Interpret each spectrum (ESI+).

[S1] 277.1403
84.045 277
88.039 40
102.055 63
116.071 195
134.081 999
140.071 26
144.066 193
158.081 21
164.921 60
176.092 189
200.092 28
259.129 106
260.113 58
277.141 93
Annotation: Composition C11H21N2O6+; not identified further. (p = 1.00). tR 0.7 min.
Annotated peaks: 277.141 = precursor; 260.113 = C11H18NO6+ (loss of NH3); 259.129 = C11H19N2O5+ (loss of H2O); 176.092 = C7H14NO4+; 144.066 = C6H10NO3+; 134.081 = C5H12NO3+; 116.071 = C5H10NO2+; 102.055 = C4H8NO2+; 88.039 = C3H6NO2+; 84.045 = C4H6NO+

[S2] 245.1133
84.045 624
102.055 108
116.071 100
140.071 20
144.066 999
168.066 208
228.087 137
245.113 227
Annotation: Composition C10H17N2O5+; not identified further. (p = 0.99). tR 0.8 min.
Annotated peaks: 245.113 = precursor; 228.087 = C10H14NO5+ (loss of NH3); 168.066 = C8H10NO3+ (loss of C2H7NO2); 144.066 = C6H10NO3+; 116.071 = C5H10NO2+; 102.055 = C4H8NO2+; 84.045 = C4H6NO+

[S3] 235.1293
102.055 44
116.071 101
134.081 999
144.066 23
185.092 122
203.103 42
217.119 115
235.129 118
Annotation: Composition C9H19N2O5+; not identified further. (p = 1.00). tR 0.8 min.
Annotated peaks: 235.129 = precursor; 217.119 = C9H17N2O4+ (loss of H2O); 203.103 = C8H15N2O4+ (loss of CH4O); 185.092 = C8H13N2O3+ (loss of CH6O2); 134.081 = C5H12NO3+; 116.071 = C5H10NO2+; 102.055 = C4H8NO2+

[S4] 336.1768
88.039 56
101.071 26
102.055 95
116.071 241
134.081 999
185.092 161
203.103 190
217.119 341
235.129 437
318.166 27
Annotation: C13H26N3O7+; most likely C13H25N3O7 as [M+H]+. No structure assigned. (p = 0.98). tR 0.9 min.
Annotated peaks: 235.129 = C9H19N2O5+; 217.119 = C9H17N2O4+; 203.103 = C8H15N2O4+; 185.092 = C8H13N2O3+; 134.081 = C5H12NO3+; 116.071 = C5H10NO2+; 102.055 = C4H8NO2+; 88.039 = C3H6NO2+
Structure candidates for C13H25N3O7 [M+H]+, most likely first: CC(N)C(=O)OCCOC(=O)C(N)C(C)OC(=O)C(N)C(C)O, p=0.21; COC(=O)C(NC(=O)C(NC(=O)C(N)C(C)O)C(C)O)C(C)O (in silico), p=0.10; something else, p=0.69

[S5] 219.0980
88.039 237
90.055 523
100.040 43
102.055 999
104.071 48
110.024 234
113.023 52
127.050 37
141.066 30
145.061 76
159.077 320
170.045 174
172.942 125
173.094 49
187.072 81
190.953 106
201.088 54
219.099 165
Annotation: C8H15N2O5+; most likely C8H14N2O5 as [M+H]+. No structure assigned. (p = 0.98). tR 0.9 min.
Annotated peaks: 219.099 = precursor; 201.088 = C8H13N2O4+ (loss of H2O); 187.072 = C7H11N2O4+ (loss of CH4O); 170.045 = C7H8NO4+ (loss of CH7NO); 159.077 = C6H11N2O3+ (loss of C2H4O2); 145.061 = C5H9N2O3+ (loss of C3H6O2); 113.023 = C5H5O3+; 110.024 = C5H4NO2+; 104.071 = C4H10NO2+; 102.055 = C4H8NO2+; 100.040 = C4H6NO2+; 90.055 = C3H8NO2+; 88.039 = C3H6NO2+

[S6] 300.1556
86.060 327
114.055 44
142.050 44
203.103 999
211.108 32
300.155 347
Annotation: C13H22N3O5+; most likely C13H21N3O5 as [M+H]+. No structure assigned. (p = 1.00). tR 0.9 min.
Annotated peaks: 300.155 = precursor; 203.103 = C8H15N2O4+ (loss of C5H7NO); 142.050 = C6H8NO3+; 114.055 = C5H8NO2+; 86.060 = C4H8NO+
Structure candidates for C13H21N3O5 [M+H]+, most likely first: CC(NC(=O)C1CC(O)CN1C(=O)C1CCCN1)C(=O)O (in silico), p=0.21; something else, p=0.79

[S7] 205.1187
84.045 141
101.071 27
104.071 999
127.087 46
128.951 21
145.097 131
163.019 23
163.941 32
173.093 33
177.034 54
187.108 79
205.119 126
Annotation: C8H17N2O4+; most likely C8H16N2O4 as [M+H]+. No structure assigned. (p = 0.90). tR 0.9 min.
Annotated peaks: 205.119 = precursor; 187.108 = C8H15N2O3+ (loss of H2O); 145.097 = C6H13N2O2+ (loss of C2H4O2); 127.087 = C6H11N2O+ (loss of C2H6O3); 104.071 = C4H10NO2+; 84.045 = C4H6NO+
Structure candidates for C8H16N2O4 [M+H]+, most likely first: COC(=O)C(C)NC(=O)C(N)C(C)O (in silico), p=0.17; something else, p=0.83

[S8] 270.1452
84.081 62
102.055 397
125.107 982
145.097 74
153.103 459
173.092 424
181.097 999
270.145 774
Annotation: C12H20N3O4+; most likely C12H19N3O4 as [M+H]+. No structure assigned. (p = 0.74). tR 1.0 min.
Annotated peaks: 270.145 = precursor; 181.097 = C9H13N2O2+ (loss of C3H7NO2); 173.092 = C7H13N2O3+ (loss of C5H7NO); 153.103 = C8H13N2O+; 145.097 = C6H13N2O2+; 125.107 = C7H13N2+; 102.055 = C4H8NO2+; 84.081 = C5H10N+

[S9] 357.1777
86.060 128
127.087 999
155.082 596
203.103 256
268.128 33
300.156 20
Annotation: C15H25N4O6+; most likely C15H24N4O6 as [M+H]+. No structure assigned. (p = 1.00). tR 1.0 min.
Annotated peaks: 203.103 = C8H15N2O4+; 155.082 = C7H11N2O2+; 127.087 = C6H11N2O+; 86.060 = C4H8NO+

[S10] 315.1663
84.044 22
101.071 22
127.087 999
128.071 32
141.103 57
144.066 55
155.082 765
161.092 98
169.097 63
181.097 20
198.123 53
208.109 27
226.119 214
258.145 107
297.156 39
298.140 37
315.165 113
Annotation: Composition C13H23N4O5+; not identified further. (p = 0.91). tR 1.0 min.
Annotated peaks: 315.165 = precursor; 258.145 = C11H20N3O4+ (loss of C2H3NO); 226.119 = C10H16N3O3+ (loss of C3H7NO2); 198.123 = C9H16N3O2+; 169.097 = C8H13N2O2+; 161.092 = C6H13N2O3+; 155.082 = C7H11N2O2+; 144.066 = C6H10NO3+; 141.103 = C7H13N2O+; 127.087 = C6H11N2O+

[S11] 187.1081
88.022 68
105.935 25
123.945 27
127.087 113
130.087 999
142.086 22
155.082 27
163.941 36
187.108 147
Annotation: C8H15N2O3+; most likely C8H14N2O3 as [M+H]+. No structure assigned. (p = 0.96). tR 1.0 min.
Annotated peaks: 187.108 = precursor; 130.087 = C6H12NO2+ (loss of C2H3NO); 127.087 = C6H11N2O+ (loss of C2H4O2)
Structure candidates for C8H14N2O3 [M+H]+, most likely first: methyl 1-(2-aminoacetyl)pyrrolidine-2-carboxylate, COC(=O)C1CCCN1C(=O)CN (in silico), p=0.12; something else, p=0.88

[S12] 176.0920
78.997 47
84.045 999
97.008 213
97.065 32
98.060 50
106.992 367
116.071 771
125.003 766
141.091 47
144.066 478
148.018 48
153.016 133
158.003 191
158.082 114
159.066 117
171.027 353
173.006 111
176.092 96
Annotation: C7H14NO4+; most likely C7H13NO4 as [M+H]+. No structure assigned. (p = 0.93). tR 1.0 min.
Annotated peaks: 176.092 = precursor; 159.066 = C7H11O4+ (loss of NH3); 158.082 = C7H12NO3+ (loss of H2O); 144.066 = C6H10NO3+ (loss of CH4O); 116.071 = C5H10NO2+ (loss of C2H4O2); 98.060 = C5H8NO+ (loss of C2H6O3); 84.045 = C4H6NO+ (loss of C3H8O3)
Structure candidates for C7H13NO4 [M+H]+, most likely first: dimethyl 2-aminopentanedioate, COC(=O)CCC(N)C(=O)OC, p=0.43; Poly(gamma-ethyl L-glutamate), CCOC(=O)CCC(N)C(=O)O, p=0.04; something else, p=0.53

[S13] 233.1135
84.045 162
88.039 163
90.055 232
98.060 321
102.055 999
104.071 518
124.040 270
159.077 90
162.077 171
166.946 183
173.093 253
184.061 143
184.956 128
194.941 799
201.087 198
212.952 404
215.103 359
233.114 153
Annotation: C9H17N2O5+; most likely C9H16N2O5 as [M+H]+. No structure assigned. Class: Carboxylic acids and derivatives. (p = 0.99). tR 1.1 min.
Annotated peaks: 233.114 = precursor; 215.103 = C9H15N2O4+ (loss of H2O); 201.087 = C8H13N2O4+ (loss of CH4O); 184.061 = C8H10NO4+ (loss of CH7NO); 173.093 = C7H13N2O3+ (loss of C2H4O2); 162.077 = C6H12NO4+ (loss of C3H5NO); 159.077 = C6H11N2O3+ (loss of C3H6O2); 124.040 = C6H6NO2+; 104.071 = C4H10NO2+; 102.055 = C4H8NO2+; 98.060 = C5H8NO+; 90.055 = C3H8NO2+; 88.039 = C3H6NO2+; 84.045 = C4H6NO+

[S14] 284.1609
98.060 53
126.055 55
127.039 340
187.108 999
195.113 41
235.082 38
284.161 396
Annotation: C13H22N3O4+; most likely C13H21N3O4 as [M+H]+. No structure assigned. (p = 0.99). tR 1.2 min.
Annotated peaks: 284.161 = precursor; 195.113 = C10H15N2O2+ (loss of C3H7NO2); 187.108 = C8H15N2O3+ (loss of C5H7NO); 127.039 = C6H7O3+; 126.055 = C6H8NO2+; 98.060 = C5H8NO+
Structure candidates for C13H21N3O4 [M+H]+, most likely first: Pro-Pro-Ala, CC(NC(=O)C1CCCN1C(=O)C1CCCN1)C(=O)O, p=0.48; something else, p=0.52

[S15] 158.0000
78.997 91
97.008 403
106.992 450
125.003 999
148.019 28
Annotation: Not annotated. tR 1.2 min.

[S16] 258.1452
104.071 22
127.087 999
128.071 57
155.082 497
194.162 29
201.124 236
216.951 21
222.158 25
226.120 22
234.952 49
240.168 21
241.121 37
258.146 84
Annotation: C11H20N3O4+; most likely C11H19N3O4 as [M+H]+. No structure assigned. (p = 0.99). tR 1.3 min.
Annotated peaks: 258.146 = precursor; 201.124 = C9H17N2O3+ (loss of C2H3NO); 155.082 = C7H11N2O2+; 128.071 = C6H10NO2+; 127.087 = C6H11N2O+
Structure candidates for C11H19N3O4 [M+H]+, most likely first: COC(=O)C(C)NC(=O)C1CCCN1C(=O)CN (in silico), p=0.21; something else, p=0.79

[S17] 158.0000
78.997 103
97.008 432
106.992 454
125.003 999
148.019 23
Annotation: Unassigned. tR 1.4 min.

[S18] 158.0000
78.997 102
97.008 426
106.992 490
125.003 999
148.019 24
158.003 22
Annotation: No confident match or formula. tR 1.6 min.

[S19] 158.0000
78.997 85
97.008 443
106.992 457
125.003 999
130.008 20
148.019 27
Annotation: Unassigned. tR 1.7 min.

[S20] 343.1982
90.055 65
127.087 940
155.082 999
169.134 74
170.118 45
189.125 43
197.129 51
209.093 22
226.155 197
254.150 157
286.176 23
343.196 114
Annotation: C15H27N4O5+; most likely C15H26N4O5 as [M+H]+. No structure assigned. (p = 0.93). tR 2.2 min.
Annotated peaks: 343.196 = precursor; 254.150 = C12H20N3O3+ (loss of C3H7NO2); 226.155 = C11H20N3O2+; 197.129 = C10H17N2O2+; 189.125 = C8H17N2O3+; 170.118 = C9H16NO2+; 169.134 = C9H17N2O+; 155.082 = C7H11N2O2+; 127.087 = C6H11N2O+; 90.055 = C3H8NO2+
Structure candidates for C15H26N4O5 [M+H]+, most likely first: CC(C)CC(NC(=O)C1CCCN1C(=O)CN)C(=O)NCC(=O)O (in silico), p=0.11; something else, p=0.89

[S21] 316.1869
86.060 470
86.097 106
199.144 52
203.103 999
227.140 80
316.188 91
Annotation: C14H26N3O5+; most likely C14H25N3O5 as [M+H]+. No structure assigned. (p = 0.99). tR 2.4 min.
Annotated peaks: 316.188 = precursor; 227.140 = C11H19N2O3+ (loss of C3H7NO2); 203.103 = C8H15N2O4+; 199.144 = C10H19N2O2+; 86.097 = C5H12N+; 86.060 = C4H8NO+

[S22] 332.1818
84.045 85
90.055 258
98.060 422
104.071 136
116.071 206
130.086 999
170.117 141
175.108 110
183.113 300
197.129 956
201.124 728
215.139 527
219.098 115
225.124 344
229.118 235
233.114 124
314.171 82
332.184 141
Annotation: C14H26N3O6+; most likely C14H25N3O6 as [M+H]+. No structure assigned. (p = 1.00). tR 2.5 min.
Annotated peaks: 332.184 = precursor; 314.171 = C14H24N3O5+ (loss of H2O); 233.114 = C9H17N2O5+ (loss of C5H9NO); 229.118 = C10H17N2O4+; 225.124 = C11H17N2O3+; 219.098 = C8H15N2O5+; 215.139 = C10H19N2O3+; 201.124 = C9H17N2O3+; 197.129 = C10H17N2O2+; 183.113 = C9H15N2O2+; 175.108 = C7H15N2O3+; 170.117 = C9H16NO2+; 130.086 = C6H12NO2+; 116.071 = C5H10NO2+; 104.071 = C4H10NO2+; 98.060 = C5H8NO+; 90.055 = C3H8NO2+; 84.045 = C4H6NO+

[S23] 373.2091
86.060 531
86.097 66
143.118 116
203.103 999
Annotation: C16H29N4O6+; most likely C16H28N4O6 as [M+H]+. No structure assigned. Class: Carboxylic acids and derivatives. (p = 0.99). tR 2.8 min.
Annotated peaks: 203.103 = C8H15N2O4+; 143.118 = C7H15N2O+; 86.097 = C5H12N+; 86.060 = C4H8NO+

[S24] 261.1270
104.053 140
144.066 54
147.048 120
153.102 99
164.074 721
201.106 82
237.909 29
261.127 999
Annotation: C11H21N2O3S+; most likely C11H20N2O3S as [M+H]+. No structure assigned. (p = 1.00). tR 2.9 min.
Annotated peaks: 261.127 = precursor; 201.106 = C9H17N2OS+ (loss of C2H4O2); 164.074 = C6H14NO2S+ (loss of C5H7NO); 153.102 = C8H13N2O+; 147.048 = C6H11O2S+; 144.066 = C6H10NO3+; 104.053 = C4H10NS+
Structure candidates for C11H20N2O3S [M+H]+, most likely first: COC(=O)C(CCSC)NC(=O)C1CCCN1 (in silico), p=0.22; something else, p=0.78

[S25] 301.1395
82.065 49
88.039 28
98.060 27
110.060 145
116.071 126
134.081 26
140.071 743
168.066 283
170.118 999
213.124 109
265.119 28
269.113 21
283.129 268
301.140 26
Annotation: Composition C13H21N2O6+; not identified further. (p = 0.99). tR 3.0 min.
Annotated peaks: 301.140 = precursor; 283.129 = C13H19N2O5+ (loss of H2O); 213.124 = C10H17N2O3+ (loss of C3H4O3); 170.118 = C9H16NO2+; 168.066 = C8H10NO3+; 140.071 = C7H10NO2+; 116.071 = C5H10NO2+; 110.060 = C6H8NO+; 82.065 = C5H8N+

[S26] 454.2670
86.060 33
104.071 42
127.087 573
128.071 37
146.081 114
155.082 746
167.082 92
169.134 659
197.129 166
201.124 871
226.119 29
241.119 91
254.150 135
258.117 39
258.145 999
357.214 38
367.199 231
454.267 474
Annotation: C21H36N5O6+; most likely C21H35N5O6 as [M+H]+. No structure assigned. (p = 0.96). tR 3.0 min.
Annotated peaks: 454.267 = precursor; 258.145 = C11H20N3O4+; 254.150 = C12H20N3O3+; 241.119 = C11H17N2O4+; 201.124 = C9H17N2O3+; 197.129 = C10H17N2O2+; 169.134 = C9H17N2O+; 167.082 = C8H11N2O2+; 155.082 = C7H11N2O2+; 146.081 = C6H12NO3+; 127.087 = C6H11N2O+; 104.071 = C4H10NO2+

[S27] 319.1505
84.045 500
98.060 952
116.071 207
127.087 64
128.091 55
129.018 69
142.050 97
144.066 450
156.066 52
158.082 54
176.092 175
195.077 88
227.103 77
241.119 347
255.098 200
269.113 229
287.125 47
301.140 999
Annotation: C13H23N2O7+; most likely C13H22N2O7 as [M+H]+. No structure assigned. (p = 0.99). tR 3.0 min.
Annotated peaks: 301.140 = C13H21N2O6+ (loss of H2O); 287.125 = C12H19N2O6+ (loss of CH4O); 269.113 = C12H17N2O5+ (loss of CH6O2); 255.098 = C11H15N2O5+ (loss of C2H8O2); 241.119 = C11H17N2O4+ (loss of C2H6O3); 227.103 = C10H15N2O4+ (loss of C3H8O3); 176.092 = C7H14NO4+; 158.082 = C7H12NO3+; 156.066 = C7H10NO3+; 144.066 = C6H10NO3+; 142.050 = C6H8NO3+; 129.018 = C5H5O4+; 127.087 = C6H11N2O+; 116.071 = C5H10NO2+; 98.060 = C5H8NO+; 84.045 = C4H6NO+
Structure candidates for C13H22N2O7 [M+H]+, most likely first: COC(=O)CCC(N)C(=O)NC(CCC(=O)OC)C(=O)OC, p=0.27; COC(=O)CCC(NC(=O)CCC(N)C(=O)OC)C(=O)OC, p=0.06; something else, p=0.67

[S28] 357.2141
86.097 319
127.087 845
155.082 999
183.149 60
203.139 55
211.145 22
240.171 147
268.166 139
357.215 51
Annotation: C16H29N4O5+; most likely C16H28N4O5 as [M+H]+. No structure assigned. Class: Polypeptides. (p = 1.00). tR 3.0 min.
Annotated peaks: 357.215 = precursor; 268.166 = C13H22N3O3+ (loss of C3H7NO2); 240.171 = C12H22N3O2+; 203.139 = C9H19N2O3+; 183.149 = C10H19N2O+; 155.082 = C7H11N2O2+; 127.087 = C6H11N2O+; 86.097 = C5H12N+
Structure candidates for C16H28N4O5 [M+H]+, most likely first: CC(C)CC(NC(=O)C1CCCN1C(=O)CN)C(=O)NC(C)C(=O)O (in silico), p=0.08; CCC(C)C(NC(=O)C1CCCN1C(=O)CN)C(=O)NC(C)C(=O)O (in silico), p=0.03; something else, p=0.89

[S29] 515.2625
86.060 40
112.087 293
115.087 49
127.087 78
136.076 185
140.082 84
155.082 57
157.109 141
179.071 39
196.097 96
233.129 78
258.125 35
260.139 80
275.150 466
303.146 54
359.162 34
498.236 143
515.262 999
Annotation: C25H35N6O6+; most likely C25H34N6O6 as [M+H]+. No structure assigned. (p = 1.00). tR 3.2 min.
Annotated peaks: 515.262 = precursor; 498.236 = C25H32N5O6+ (loss of NH3); 359.162 = C19H23N2O5+; 303.146 = C15H19N4O3+; 275.150 = C14H19N4O2+; 258.125 = C14H16N3O2+; 233.129 = C13H17N2O2+; 196.097 = C10H14NO3+; 179.071 = C10H11O3+; 157.109 = C6H13N4O+; 155.082 = C7H11N2O2+; 140.082 = C6H10N3O+; 136.076 = C8H10NO+; 127.087 = C6H11N2O+; 115.087 = C5H11N2O+; 112.087 = C5H10N3+; 86.060 = C4H8NO+
Structure candidates for C25H34N6O6 [M+H]+, most likely first: COC(=O)C(Cc1ccc(O)cc1)NC(=O)C(Cc1ccc(O)cc1)NC(=O)C(N)CCCN=C(N)N (in silico), p=0.10; something else, p=0.90

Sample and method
Source given for the study: environmental samples
Mass spectrometer: Q Exactive
Study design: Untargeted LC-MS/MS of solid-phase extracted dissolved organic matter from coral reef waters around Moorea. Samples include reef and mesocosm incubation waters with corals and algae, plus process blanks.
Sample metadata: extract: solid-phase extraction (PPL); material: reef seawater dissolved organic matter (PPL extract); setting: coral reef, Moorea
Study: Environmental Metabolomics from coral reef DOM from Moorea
